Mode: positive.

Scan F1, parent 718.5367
strong (>30%): 95.0852 [C7H11+] 577.5180 [C37H69O4+ loss of C2H8NO4P] 578.5211 718.5361 [precursor]
medium (5-30%): 81.0695 [C6H9+] 83.0852 [C6H11+] 85.1010 [C6H13+] 97.1009 [C7H13+] 109.1008 [C8H13+] 111.1164 [C8H15+] 121.1009 [C9H13+] 123.1167 [C9H15+] 135.1166 [C10H15+] 311.2581 [C19H35O3+]
[M+H]+ of PE 34:1, C39H76NO8P (rule-based lipid annotation). Observed at 1093 s.

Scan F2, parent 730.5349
strong (>30%): 95.0852 [C7H11+] 306.2426 [C19H32NO2+] 307.2280 [C19H31O3+] 589.5179 [C38H69O4+ loss of C2H8NO4P] 590.5213 730.5347
medium (5-30%): 81.0697 [C6H9+] 83.0853 [C6H11+] 97.1010 [C7H13+] 109.1009 [C8H13+] 121.1015 [C9H13+] 135.1172 [C10H15+] 186.1276 [C13H16N+] 714.5054 [C39H73NO8P+ loss of CH4]
[M+H]+ of PE 35:2, C40H76NO8P (rule-based lipid annotation). Observed at 1093 s.

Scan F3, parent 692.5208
strong (>30%): 551.5019 [C35H67O4+ loss of C2H8NO4P] 552.5061 692.5203 [precursor]
medium (5-30%): 71.0848 [C5H11+] 81.0695 [C6H9+] 83.0857 [C6H11+] 85.1011 [C6H13+] 95.0853 [C7H11+] 97.1009 [C7H13+] 109.1011 [C8H13+] 115.0860 123.1170 [C9H15+] 549.4875 [C35H65O4+ loss of C2H10NO4P] 690.5074
Level 3: PE 32:0 | C37H74NO8P | [M+H]+. Observed at 1093 s.

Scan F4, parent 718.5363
strong (>30%): 577.5179 [C37H69O4+ loss of C2H8NO4P] 578.5215 718.5367 [precursor]
medium (5-30%): 81.0697 [C6H9+] 83.0852 [C6H11+] 85.1008 [C6H13+] 95.0854 [C7H11+] 97.1010 [C7H13+] 109.1010 [C8H13+] 111.1169 [C8H15+] 121.1011 [C9H13+] 123.1167 [C9H15+] 135.1166 [C10H15+] 311.2587 [C19H35O3+]
Lipid: PE 34:1 (C39H76NO8P, [M+H]+). Sum composition; the individual chains are not resolved. Observed at 1094 s.

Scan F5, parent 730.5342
strong (>30%): 95.0851 [C7H11+] 307.2273 [C19H31O3+] 589.5180 [C38H69O4+ loss of C2H8NO4P] 590.5214 730.5364 [precursor]
medium (5-30%): 81.0697 [C6H9+] 83.0854 [C6H11+] 97.1013 [C7H13+] 109.1008 [C8H13+] 121.1010 [C9H13+] 135.1171 [C10H15+] 186.1278 [C13H16N+] 272.1649 [C17H22NO2+] 306.2436 [C19H32NO2+]
[M+H]+ of PE 35:2, C40H76NO8P (rule-based lipid annotation). Sum composition; the individual chains are not resolved. Observed at 1095 s.

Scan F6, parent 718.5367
strong (>30%): 577.5190 [C37H69O4+ loss of C2H8NO4P] 578.5222 718.5385 [precursor]
medium (5-30%): 81.0697 [C6H9+] 83.0853 [C6H11+] 85.1006 [C6H13+] 95.0853 [C7H11+] 97.1011 [C7H13+] 109.1011 [C8H13+] 111.1168 [C8H15+] 121.1016 [C9H13+] 123.1166 [C9H15+] 135.1168 [C10H15+] 311.2587 [C19H35O3+]
Level 3: PE 34:1 | C39H76NO8P | [M+H]+. Sum composition; the individual chains are not resolved. Observed at 1095 s.

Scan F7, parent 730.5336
strong (>30%): 95.0852 [C7H11+] 307.2276 [C19H31O3+] 589.5190 [C38H69O4+ loss of C2H8NO4P] 590.5222 730.5367 [precursor]
medium (5-30%): 81.0697 [C6H9+] 83.0854 [C6H11+] 97.1014 [C7H13+] 109.1009 [C8H13+] 121.1013 [C9H13+] 135.1169 [C10H15+] 186.1281 [C13H16N+] 272.1664 [C17H22NO2+] 306.2442 [C19H32NO2+]
Fragments are those of a phosphatidylethanolamine. Mass fits PE 35:2, C40H76NO8P, as [M+H]+. Observed at 1096 s.

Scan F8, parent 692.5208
strong (>30%): 95.0854 [C7H11+] 551.5026 [C35H67O4+ loss of C2H8NO4P] 552.5057
medium (5-30%): 71.0849 [C5H11+] 81.0696 [C6H9+] 83.0852 [C6H11+] 85.1008 [C6H13+] 97.1011 [C7H13+] 109.1009 [C8H13+] 111.1164 [C8H15+] 123.1171 [C9H15+] 521.4556 [C33H61O4+ loss of C4H14NO4P] 549.4866 [C35H65O4+ loss of C2H10NO4P] 692.5196 [precursor]
PE 32:0, C37H74NO8P, [M+H]+; phosphatidylethanolamine by its class-specific fragments. Observed at 1097 s.

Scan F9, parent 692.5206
strong (>30%): 95.0856 [C7H11+] 551.5027 [C35H67O4+ loss of C2H8NO4P] 552.5068 692.5205 [precursor]
medium (5-30%): 71.0849 [C5H11+] 81.0691 [C6H9+] 83.0855 [C6H11+] 85.1008 [C6H13+] 97.1008 [C7H13+] 109.1011 [C8H13+] 123.1163 [C9H15+] 521.4560 [C33H61O4+ loss of C4H14NO4P] 522.4601 549.4864 [C35H65O4+ loss of C2H10NO4P]
Level 3: PE 32:0 | C37H74NO8P | [M+H]+. Sum composition; the individual chains are not resolved. Observed at 1098 s.

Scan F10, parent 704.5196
strong (>30%): 280.2642 [C18H34NO+] 563.5023 [C36H67O4+ loss of C2H8NO4P] 564.5055 704.5202 [precursor]
medium (5-30%): 81.0695 [C6H9+] 83.0851 [C6H11+] 85.1009 [C6H13+] 95.0853 [C7H11+] 97.1010 [C7H13+] 109.1009 [C8H13+] 121.1007 [C9H13+] 135.1167 [C10H15+] 294.2788 [C19H36NO+] 311.2580 [C19H35O3+]
phosphatidylethanolamine; PE 33:1; C38H74NO8P; [M+H]+. Sum composition; the individual chains are not resolved. Observed at 1101 s.

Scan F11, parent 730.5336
strong (>30%): 95.0852 [C7H11+] 307.2269 [C19H31O3+] 589.5179 [C38H69O4+ loss of C2H8NO4P] 590.5212 730.5340 [precursor]
medium (5-30%): 81.0696 [C6H9+] 83.0852 [C6H11+] 97.1008 [C7H13+] 109.1008 [C8H13+] 121.1011 [C9H13+] 123.1165 [C9H15+] 135.1167 [C10H15+] 149.1321 [C11H17+] 251.2372 [C17H31O+]
[M+H]+ of PE 35:2, C40H76NO8P (rule-based lipid annotation). Sum composition; the individual chains are not resolved. Observed at 1101 s.

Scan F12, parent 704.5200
strong (>30%): 280.2643 [C18H34NO+] 294.2798 [C19H36NO+] 563.5034 [C36H67O4+ loss of C2H8NO4P] 564.5063 704.5203 [precursor]
medium (5-30%): 81.0696 [C6H9+] 83.0856 [C6H11+] 85.1011 [C6H13+] 95.0853 [C7H11+] 97.1009 [C7H13+] 109.1010 [C8H13+] 121.1011 [C9H13+] 135.1168 [C10H15+] 311.2584 [C19H35O3+]
[M+H]+ of PE 33:1, C38H74NO8P (rule-based lipid annotation). Observed at 1102 s.

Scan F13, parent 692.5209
strong (>30%): 95.0852 [C7H11+] 521.4563 [C33H61O4+ loss of C4H14NO4P] 551.5032 [C35H67O4+ loss of C2H8NO4P] 552.5068 692.5219 [precursor]
medium (5-30%): 71.0850 [C5H11+] 81.0697 [C6H9+] 83.0855 [C6H11+] 85.1014 [C6H13+] 97.1012 [C7H13+] 109.1010 [C8H13+] 123.1170 [C9H15+] 522.4626 549.4883 [C35H65O4+ loss of C2H10NO4P]
Fragments are those of a phosphatidylethanolamine. Mass fits PE 32:0, C37H74NO8P, as [M+H]+. Observed at 1102 s.

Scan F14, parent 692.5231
strong (>30%): 95.0855 [C7H11+] 521.4557 [C33H61O4+ loss of C4H14NO4P] 551.5027 [C35H67O4+ loss of C2H8NO4P] 552.5071 692.5200 [precursor]
medium (5-30%): 71.0850 [C5H11+] 81.0693 [C6H9+] 83.0850 [C6H11+] 85.1008 [C6H13+] 97.1011 [C7H13+] 109.1010 [C8H13+] 123.1166 [C9H15+] 522.4602 549.4872 [C35H65O4+ loss of C2H10NO4P]
PE 32:0, C37H74NO8P, [M+H]+; phosphatidylethanolamine by its class-specific fragments. Only the total of carbons and double bonds is known. Observed at 1104 s.

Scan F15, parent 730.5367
strong (>30%): 95.0852 [C7H11+] 589.5182 [C38H69O4+ loss of C2H8NO4P] 590.5220 730.5344 [precursor]
medium (5-30%): 81.0697 [C6H9+] 83.0850 [C6H11+] 97.1009 [C7H13+] 109.1013 [C8H13+] 121.1013 [C9H13+] 135.1169 [C10H15+] 137.1315 [C10H17+] 149.1321 [C11H17+] 294.2785 [C19H36NO+] 307.2276 [C19H31O3+]
[M+H]+ of PE 35:2, C40H76NO8P (rule-based lipid annotation). Observed at 1104 s.

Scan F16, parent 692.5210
strong (>30%): 95.0851 [C7H11+] 551.5023 [C35H67O4+ loss of C2H8NO4P] 552.5059 692.5202 [precursor]
medium (5-30%): 71.0848 [C5H11+] 81.0695 [C6H9+] 83.0852 [C6H11+] 85.1012 [C6H13+] 97.1010 [C7H13+] 109.1008 [C8H13+] 123.1166 [C9H15+] 521.4552 [C33H61O4+ loss of C4H14NO4P] 522.4591 549.4856 [C35H65O4+ loss of C2H10NO4P]
Level 3: PE 32:0 | C37H74NO8P | [M+H]+. Observed at 1105 s.

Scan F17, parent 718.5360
strong (>30%): 95.0853 [C7H11+] 547.4720 [C35H63O4+ loss of C4H14NO4P] 577.5186 [C37H69O4+ loss of C2H8NO4P] 578.5225 718.5361 [precursor]
medium (5-30%): 81.0695 [C6H9+] 83.0853 [C6H11+] 97.1010 [C7H13+] 109.1009 [C8H13+] 121.1009 [C9H13+] 123.1164 [C9H15+] 135.1166 [C10H15+] 311.2589 [C19H35O3+] 548.4758
phosphatidylethanolamine; PE 34:1; C39H76NO8P; [M+H]+. Observed at 1107 s.

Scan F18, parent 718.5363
strong (>30%): 95.0851 [C7H11+] 547.4717 [C35H63O4+ loss of C4H14NO4P] 577.5182 [C37H69O4+ loss of C2H8NO4P] 578.5214 718.5364 [precursor]
medium (5-30%): 81.0693 [C6H9+] 83.0850 [C6H11+] 97.1008 [C7H13+] 109.1008 [C8H13+] 121.1009 [C9H13+] 123.1167 [C9H15+] 135.1166 [C10H15+] 311.2581 [C19H35O3+] 548.4763
[M+H]+ of PE 34:1, C39H76NO8P (rule-based lipid annotation). Observed at 1109 s.

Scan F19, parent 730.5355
strong (>30%): 95.0849 [C7H11+] 272.1643 307.2267 [C19H31O3+] 589.5176 [C38H69O4+ loss of C2H8NO4P] 590.5215 730.5328 [precursor]
medium (5-30%): 81.0694 [C6H9+] 83.0849 [C6H11+] 97.1009 [C7H13+] 109.1008 [C8H13+] 121.1010 [C9H13+] 135.1171 [C10H15+] 149.1325 [C11H17+] 308.2303
Fragments are those of a phosphatidylethanolamine. Mass fits PE 35:2, C40H76NO8P, as [M+H]+. Observed at 1110 s.

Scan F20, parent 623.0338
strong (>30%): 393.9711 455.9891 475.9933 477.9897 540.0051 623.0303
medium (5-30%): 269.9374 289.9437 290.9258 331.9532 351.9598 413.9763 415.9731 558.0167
Unassigned. Observed at 1117 s.

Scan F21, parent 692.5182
strong (>30%): 282.2785 [C18H36NO+] 551.5016 [C35H67O4+ loss of C2H8NO4P] 552.5058 692.5187 [precursor]
medium (5-30%): 71.0852 [C5H11+] 81.0693 [C6H9+] 83.0856 [C6H11+] 85.1007 [C6H13+] 95.0851 [C7H11+] 97.1006 [C7H13+] 109.1007 [C8H13+] 268.2639 [C17H34NO+] 280.2637 [C18H34NO+] 549.4873 [C35H65O4+ loss of C2H10NO4P]
Level 3: PE 32:0 | C37H74NO8P | [M+H]+. Only the total of carbons and double bonds is known. Observed at 1117 s.

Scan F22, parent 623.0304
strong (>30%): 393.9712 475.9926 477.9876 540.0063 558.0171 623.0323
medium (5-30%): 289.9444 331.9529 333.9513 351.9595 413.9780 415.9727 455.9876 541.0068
No annotation. Observed at 1118 s.

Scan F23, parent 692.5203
strong (>30%): 95.0853 [C7H11+] 282.2791 [C18H36NO+] 551.5021 [C35H67O4+ loss of C2H8NO4P] 552.5063 692.5211 [precursor]
medium (5-30%): 81.0694 [C6H9+] 83.0851 [C6H11+] 85.1008 [C6H13+] 97.1005 [C7H13+] 109.1008 [C8H13+] 123.1165 [C9H15+] 137.1327 [C10H17+] 280.2644 [C18H34NO+] 549.4855 [C35H65O4+ loss of C2H10NO4P]
[M+H]+ of PE 32:0, C37H74NO8P (rule-based lipid annotation). Sum composition; the individual chains are not resolved. Observed at 1119 s.

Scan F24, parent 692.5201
strong (>30%): 282.2797 [C18H36NO+] 551.5034 [C35H67O4+ loss of C2H8NO4P] 552.5073 692.5226 [precursor]
medium (5-30%): 71.0851 [C5H11+] 81.0696 [C6H9+] 83.0853 [C6H11+] 85.1008 [C6H13+] 95.0856 [C7H11+] 97.1010 [C7H13+] 109.1012 [C8H13+] 123.1167 [C9H15+] 280.2635 [C18H34NO+] 549.4882 [C35H65O4+ loss of C2H10NO4P]
Level 3: PE 32:0 | C37H74NO8P | [M+H]+. Only the total of carbons and double bonds is known. Observed at 1120 s.

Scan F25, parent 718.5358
strong (>30%): 577.5178 [C37H69O4+ loss of C2H8NO4P] 578.5217 718.5357 [precursor]
medium (5-30%): 81.0694 [C6H9+] 83.0852 [C6H11+] 85.1008 [C6H13+] 95.0852 [C7H11+] 97.1009 [C7H13+] 109.1008 [C8H13+] 121.1010 [C9H13+] 123.1167 [C9H15+] 135.1166 [C10H15+] 547.4713 [C35H63O4+ loss of C4H14NO4P] 548.4740
[M+H]+ of PE 34:1, C39H76NO8P (rule-based lipid annotation). Observed at 1123 s.

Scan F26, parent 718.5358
strong (>30%): 95.0853 [C7H11+] 577.5189 [C37H69O4+ loss of C2H8NO4P] 578.5225 718.5374 [precursor]
medium (5-30%): 81.0695 [C6H9+] 83.0852 [C6H11+] 85.1007 [C6H13+] 97.1011 [C7H13+] 109.1010 [C8H13+] 111.1165 [C8H15+] 121.1009 [C9H13+] 123.1167 [C9H15+] 135.1167 [C10H15+] 547.4723 [C35H63O4+ loss of C4H14NO4P]
Fragments are those of a phosphatidylethanolamine. Mass fits PE 34:1, C39H76NO8P, as [M+H]+. Observed at 1124 s.

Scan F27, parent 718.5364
strong (>30%): 95.0851 [C7H11+] 577.5190 [C37H69O4+ loss of C2H8NO4P] 578.5224 718.5370 [precursor]
medium (5-30%): 81.0696 [C6H9+] 83.0853 [C6H11+] 85.1009 [C6H13+] 97.1011 [C7H13+] 109.1011 [C8H13+] 121.1010 [C9H13+] 123.1166 [C9H15+] 135.1169 [C10H15+] 308.2944 [C20H38NO+] 547.4728 [C35H63O4+ loss of C4H14NO4P]
Level 3: PE 34:1 | C39H76NO8P | [M+H]+. Observed at 1125 s.

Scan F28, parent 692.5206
strong (>30%): 95.0850 [C7H11+] 551.5024 [C35H67O4+ loss of C2H8NO4P] 552.5057 692.5200 [precursor]
medium (5-30%): 71.0852 [C5H11+] 81.0692 [C6H9+] 83.0851 [C6H11+] 85.1007 [C6H13+] 97.1013 [C7H13+] 109.1007 [C8H13+] 123.1167 [C9H15+] 280.2642 [C18H34NO+] 282.2794 [C18H36NO+] 549.4857 [C35H65O4+ loss of C2H10NO4P]
Lipid: PE 32:0 (C37H74NO8P, [M+H]+). Sum composition; the individual chains are not resolved. Observed at 1133 s.

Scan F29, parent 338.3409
strong (>30%): 338.3411 [precursor]
medium (5-30%): 69.0693 [C5H9+] 81.0694 [C6H9+] 83.0850 [C6H11+] 95.0852 [C7H11+] 97.0645 [C6H9O+] 97.1008 [C7H13+] 100.0752 [C5H10NO+] 114.0910 [C6H12NO+] 121.1007 [C9H13+] 303.3041 [C22H39+ loss of H2O + NH3] 321.3148 [C22H41O+ loss of NH3]
weak (<5%): 93.0695 [C7H9+] 111.1164 [C8H15+]
Ion C22H44NO+, likely [M+H]+ of C22H43NO; structure open. Likely class: Fatty Acyls. Observed at 1134 s.

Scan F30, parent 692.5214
strong (>30%): 551.5012 [C35H67O4+ loss of C2H8NO4P] 552.5050 692.5190 [precursor]
medium (5-30%): 71.0857 [C5H11+] 81.0697 [C6H9+] 83.0846 [C6H11+] 85.1007 [C6H13+] 95.0851 [C7H11+] 97.1010 [C7H13+] 109.1011 [C8H13+] 123.1165 [C9H15+] 280.2628 [C18H34NO+] 282.2793 [C18H36NO+] 549.4869 [C35H65O4+ loss of C2H10NO4P]
Lipid: PE 32:0 (C37H74NO8P, [M+H]+). Observed at 1136 s.

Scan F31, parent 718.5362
strong (>30%): 95.0853 [C7H11+] 577.5185 [C37H69O4+ loss of C2H8NO4P] 578.5218 718.5369 [precursor]
medium (5-30%): 81.0695 [C6H9+] 83.0852 [C6H11+] 85.1008 [C6H13+] 97.1007 [C7H13+] 109.1010 [C8H13+] 121.1012 [C9H13+] 123.1169 [C9H15+] 135.1167 [C10H15+] 280.2633 [C18H34NO+] 308.2954 [C20H38NO+]
Fragments are those of a phosphatidylethanolamine. Mass fits PE 34:1, C39H76NO8P, as [M+H]+. Observed at 1138 s.

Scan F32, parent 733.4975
strong (>30%): 561.4874 [C36H65O4+ loss of C3H9O6P] 562.4905
medium (5-30%): 81.0693 [C6H9+] 83.0852 [C6H11+] 95.0852 [C7H11+] 97.1008 [C7H13+] 109.1009 [C8H13+] 111.1168 [C8H15+] 115.0865 121.1009 [C9H13+] 135.1172 [C10H15+] 237.2222 [C16H29O+] 311.2584 [C19H35O3+] 590.5217
Ion C39H74O10P+, likely [M+H]+ of C39H73O10P; structure open. Observed at 1138 s.

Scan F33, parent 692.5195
strong (>30%): 551.5027 [C35H67O4+ loss of C2H8NO4P] 552.5070 692.5213 [precursor]
medium (5-30%): 81.0695 [C6H9+] 83.0851 [C6H11+] 85.1006 [C6H13+] 95.0856 [C7H11+] 97.1008 [C7H13+] 109.1007 [C8H13+] 111.1166 [C8H15+] 123.1166 [C9H15+] 239.2391 280.2638 [C18H34NO+] 282.2780 [C18H36NO+]
Level 3: PE 32:0 | C37H74NO8P | [M+H]+. Observed at 1138 s.

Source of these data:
Species: Vibrio coralliilyticus
MS platform: impact II
Extract: dried (lyophilized) material
Material: bacterial culture from coral isolate
